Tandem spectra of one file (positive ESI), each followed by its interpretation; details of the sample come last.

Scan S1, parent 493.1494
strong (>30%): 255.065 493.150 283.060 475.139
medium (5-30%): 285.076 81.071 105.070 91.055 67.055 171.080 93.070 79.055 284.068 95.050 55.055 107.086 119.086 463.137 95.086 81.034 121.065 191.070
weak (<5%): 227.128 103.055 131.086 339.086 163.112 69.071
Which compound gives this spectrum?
Composition C27H25O9+; not identified further. Collision energy 27.5.
Peak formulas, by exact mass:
- 55.055: C4H7+
- 67.055: C5H7+
- 69.071: C5H9+
- 79.055: C6H7+
- 81.034: C5H5O+
- 81.071: C6H9+
- 91.055: C7H7+
- 93.070: C7H9+
- 95.050: C6H7O+
- 95.086: C7H11+
- 103.055: C8H7+
- 105.070: C8H9+
- 107.086: C8H11+
- 119.086: C9H11+
- 121.065: C8H9O+
- 131.086: C10H11+
- 163.112: C11H15O+
- 171.080: C12H11O+
- 191.070: C11H11O3+
- 255.065: C15H11O4+
- 283.060: C16H11O5+
- 285.076: C16H13O5+
- 339.086: C19H15O6+ loss of C8H10O3
- 475.139: C27H23O8+ loss of H2O
- 493.150: precursor

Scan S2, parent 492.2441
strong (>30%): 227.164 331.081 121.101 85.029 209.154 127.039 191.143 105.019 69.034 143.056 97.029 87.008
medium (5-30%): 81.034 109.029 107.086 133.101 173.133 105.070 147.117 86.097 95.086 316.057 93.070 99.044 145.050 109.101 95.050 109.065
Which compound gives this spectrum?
Likely formula C22H34O11 ([M+NH4]+, ion C22H38NO11+). Collision energy 27.5.
Peak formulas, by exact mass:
- 69.034: C4H5O+
- 81.034: C5H5O+
- 85.029: C4H5O2+
- 87.008: C3H3O3+
- 93.070: C7H9+
- 95.050: C6H7O+
- 95.086: C7H11+
- 97.029: C5H5O2+
- 99.044: C5H7O2+
- 105.019: C3H5O4+
- 105.070: C8H9+
- 107.086: C8H11+
- 109.029: C6H5O2+
- 109.065: C7H9O+
- 109.101: C8H13+
- 121.101: C9H13+
- 127.039: C6H7O3+
- 133.101: C10H13+
- 145.050: C6H9O4+
- 147.117: C11H15+
- 173.133: C13H17+
- 191.143: C13H19O+
- 209.154: C13H21O2+
- 227.164: C13H23O3+

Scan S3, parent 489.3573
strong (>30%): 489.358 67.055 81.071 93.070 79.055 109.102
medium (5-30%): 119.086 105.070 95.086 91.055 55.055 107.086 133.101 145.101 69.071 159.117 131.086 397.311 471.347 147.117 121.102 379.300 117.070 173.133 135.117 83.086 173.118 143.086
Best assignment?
Composition C30H49O5+; not identified further. Collision energy 27.5.
Peak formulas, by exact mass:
- 55.055: C4H7+
- 67.055: C5H7+
- 69.071: C5H9+
- 79.055: C6H7+
- 81.071: C6H9+
- 83.086: C6H11+
- 91.055: C7H7+
- 93.070: C7H9+
- 95.086: C7H11+
- 105.070: C8H9+
- 107.086: C8H11+
- 109.102: C8H13+
- 117.070: C9H9+
- 119.086: C9H11+
- 121.102: C9H13+
- 131.086: C10H11+
- 133.101: C10H13+
- 135.117: C10H15+
- 143.086: C11H11+
- 145.101: C11H13+
- 147.117: C11H15+
- 159.117: C12H15+
- 173.118: C9H17O3+
- 173.133: C13H17+
- 379.300: C27H39O+ loss of C3H10O4
- 397.311: C27H41O2+ loss of C3H8O3
- 471.347: C30H47O4+ loss of H2O
- 489.358: precursor

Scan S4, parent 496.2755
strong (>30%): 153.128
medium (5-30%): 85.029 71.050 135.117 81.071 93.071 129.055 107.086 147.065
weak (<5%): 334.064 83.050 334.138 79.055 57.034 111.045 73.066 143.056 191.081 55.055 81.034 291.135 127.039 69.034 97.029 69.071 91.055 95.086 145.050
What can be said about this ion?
Likely formula C22H38O11 ([M+NH4]+, ion C22H42NO11+). Collision energy 27.5.
Peak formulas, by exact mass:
- 71.050: C4H7O+
- 81.071: C6H9+
- 83.050: C5H7O+
- 85.029: C4H5O2+
- 93.071: C7H9+
- 107.086: C8H11+
- 129.055: C6H9O3+
- 135.117: C10H15+
- 147.065: C6H11O4+
- 153.128: C10H17O+

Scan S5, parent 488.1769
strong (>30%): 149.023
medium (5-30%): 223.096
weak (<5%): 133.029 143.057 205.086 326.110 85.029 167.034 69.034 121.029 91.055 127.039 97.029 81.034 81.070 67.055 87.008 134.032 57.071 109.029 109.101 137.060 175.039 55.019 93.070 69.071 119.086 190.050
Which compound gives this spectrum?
Likely formula C21H26O12 ([M+NH4]+, ion C21H30NO12+). Collision energy 27.5.
Peak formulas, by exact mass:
- 133.029: C8H5O2+
- 149.023: C8H5O3+
- 223.096: C12H15O4+
Possible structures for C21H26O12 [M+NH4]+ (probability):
- 0.17 CCCCOC(=O)c1ccccc1C(=O)OC1OC(COC(=O)CC(=O)O)C(O)C(O)C1O (in silico)
- 0.83 something else

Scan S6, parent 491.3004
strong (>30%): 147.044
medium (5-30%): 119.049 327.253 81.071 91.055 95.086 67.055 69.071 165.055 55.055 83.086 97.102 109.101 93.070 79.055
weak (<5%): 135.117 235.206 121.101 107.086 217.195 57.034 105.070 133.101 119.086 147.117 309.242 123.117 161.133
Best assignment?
Composition C28H43O7+; not identified further. Collision energy 27.5.
Peak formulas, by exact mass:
- 55.055: C4H7+
- 67.055: C5H7+
- 69.071: C5H9+
- 79.055: C6H7+
- 81.071: C6H9+
- 83.086: C6H11+
- 91.055: C7H7+
- 93.070: C7H9+
- 95.086: C7H11+
- 97.102: C7H13+
- 109.101: C8H13+
- 119.049: C8H7O+
- 121.101: C9H13+
- 135.117: C10H15+
- 147.044: C9H7O2+
- 165.055: C9H9O3+
- 235.206: C16H27O+
- 327.253: C19H35O4+ loss of C9H8O3

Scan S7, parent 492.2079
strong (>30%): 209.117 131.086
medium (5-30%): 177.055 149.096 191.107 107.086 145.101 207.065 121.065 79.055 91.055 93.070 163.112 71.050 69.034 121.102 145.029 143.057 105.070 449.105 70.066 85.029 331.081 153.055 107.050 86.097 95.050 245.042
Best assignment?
Likely formula C21H30O12 ([M+NH4]+, ion C21H34NO12+). Collision energy 27.5.
Peak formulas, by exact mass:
- 69.034: C4H5O+
- 71.050: C4H7O+
- 79.055: C6H7+
- 85.029: C4H5O2+
- 91.055: C7H7+
- 93.070: C7H9+
- 95.050: C6H7O+
- 105.070: C8H9+
- 107.050: C7H7O+
- 107.086: C8H11+
- 121.065: C8H9O+
- 121.102: C9H13+
- 131.086: C10H11+
- 145.029: C9H5O2+
- 145.101: C11H13+
- 149.096: C10H13O+
- 153.055: C8H9O3+
- 163.112: C11H15O+
- 177.055: C10H9O3+
- 191.107: C12H15O2+
- 207.065: C11H11O4+
- 209.117: C12H17O3+

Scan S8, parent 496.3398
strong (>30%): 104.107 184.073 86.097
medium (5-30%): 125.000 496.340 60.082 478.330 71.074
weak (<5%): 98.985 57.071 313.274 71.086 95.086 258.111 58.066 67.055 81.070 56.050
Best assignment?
Lipid: LPC 16:0 (C24H50NO7P, [M+H]+). Collision energy 27.5.
Peak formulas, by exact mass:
- 60.082: C3H10N+
- 86.097: C5H12N+
- 104.107: C5H14NO+
- 125.000: C2H6O4P+
- 184.073: C5H15NO4P+
- 478.330: C24H49NO6P+ loss of H2O
- 496.340: precursor

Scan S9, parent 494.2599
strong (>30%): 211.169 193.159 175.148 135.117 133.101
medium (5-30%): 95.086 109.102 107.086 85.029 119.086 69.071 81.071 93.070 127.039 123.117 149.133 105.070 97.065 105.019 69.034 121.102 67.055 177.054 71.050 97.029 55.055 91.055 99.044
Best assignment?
Likely formula C22H36O11 ([M+NH4]+, ion C22H40NO11+). Collision energy 27.5.
Peak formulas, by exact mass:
- 55.055: C4H7+
- 67.055: C5H7+
- 69.034: C4H5O+
- 69.071: C5H9+
- 71.050: C4H7O+
- 81.071: C6H9+
- 85.029: C4H5O2+
- 91.055: C7H7+
- 93.070: C7H9+
- 95.086: C7H11+
- 97.029: C5H5O2+
- 97.065: C6H9O+
- 99.044: C5H7O2+
- 105.019: C3H5O4+
- 105.070: C8H9+
- 107.086: C8H11+
- 109.102: C8H13+
- 119.086: C9H11+
- 121.102: C9H13+
- 123.117: C9H15+
- 127.039: C6H7O3+
- 133.101: C10H13+
- 135.117: C10H15+
- 149.133: C11H17+
- 175.148: C13H19+
- 177.054: C10H9O3+
- 193.159: C13H21O+
- 211.169: C13H23O2+

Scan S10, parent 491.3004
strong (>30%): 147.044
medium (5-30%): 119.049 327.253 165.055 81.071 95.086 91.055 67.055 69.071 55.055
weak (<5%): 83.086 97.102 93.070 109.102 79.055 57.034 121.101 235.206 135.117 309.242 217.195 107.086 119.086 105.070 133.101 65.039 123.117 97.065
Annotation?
Composition C28H43O7+; not identified further. Collision energy 27.5.
Peak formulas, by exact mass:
- 55.055: C4H7+
- 67.055: C5H7+
- 69.071: C5H9+
- 81.071: C6H9+
- 83.086: C6H11+
- 91.055: C7H7+
- 95.086: C7H11+
- 119.049: C8H7O+
- 147.044: C9H7O2+
- 165.055: C9H9O3+
- 327.253: C19H35O4+ loss of C9H8O3

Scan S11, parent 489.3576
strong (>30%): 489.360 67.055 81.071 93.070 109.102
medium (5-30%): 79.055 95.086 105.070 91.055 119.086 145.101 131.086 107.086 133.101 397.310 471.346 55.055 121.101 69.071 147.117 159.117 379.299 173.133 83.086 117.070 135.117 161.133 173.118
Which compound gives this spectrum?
Composition C30H49O5+; not identified further. Collision energy 27.5.
Peak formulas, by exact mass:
- 55.055: C4H7+
- 67.055: C5H7+
- 69.071: C5H9+
- 79.055: C6H7+
- 81.071: C6H9+
- 83.086: C6H11+
- 91.055: C7H7+
- 93.070: C7H9+
- 95.086: C7H11+
- 105.070: C8H9+
- 107.086: C8H11+
- 109.102: C8H13+
- 117.070: C9H9+
- 119.086: C9H11+
- 121.101: C9H13+
- 131.086: C10H11+
- 133.101: C10H13+
- 135.117: C10H15+
- 145.101: C11H13+
- 147.117: C11H15+
- 159.117: C12H15+
- 161.133: C12H17+
- 173.118: C9H17O3+
- 173.133: C13H17+
- 379.299: C27H39O+ loss of C3H10O4
- 397.310: C27H41O2+ loss of C3H8O3
- 471.346: C30H47O4+ loss of H2O
- 489.360: precursor

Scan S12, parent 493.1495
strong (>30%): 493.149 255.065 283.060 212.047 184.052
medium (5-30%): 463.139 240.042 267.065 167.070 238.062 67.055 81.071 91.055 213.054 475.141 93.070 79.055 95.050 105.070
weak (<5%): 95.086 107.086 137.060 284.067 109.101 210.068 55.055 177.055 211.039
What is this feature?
Tentative composition C27H25O9+. Collision energy 27.5.
Peak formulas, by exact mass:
- 67.055: C5H7+
- 79.055: C6H7+
- 81.071: C6H9+
- 91.055: C7H7+
- 93.070: C7H9+
- 95.050: C6H7O+
- 95.086: C7H11+
- 105.070: C8H9+
- 107.086: C8H11+
- 109.101: C8H13+
- 137.060: C8H9O2+
- 167.070: C9H11O3+
- 184.052: C12H8O2+•
- 212.047: C13H8O3+•
- 213.054: C13H9O3+
- 240.042: C14H8O4+•
- 255.065: C15H11O4+
- 267.065: C16H11O4+
- 283.060: C16H11O5+
- 463.139: C26H23O8+ loss of CH2O
- 475.141: C27H23O8+ loss of H2O
- 493.149: precursor

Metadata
Species named by the depositors: Wisteria sinensis
Instrument: Q Exactive
Data set: Reference metabolome of Wisteria sinensis, several tissues, redundant spectra removed
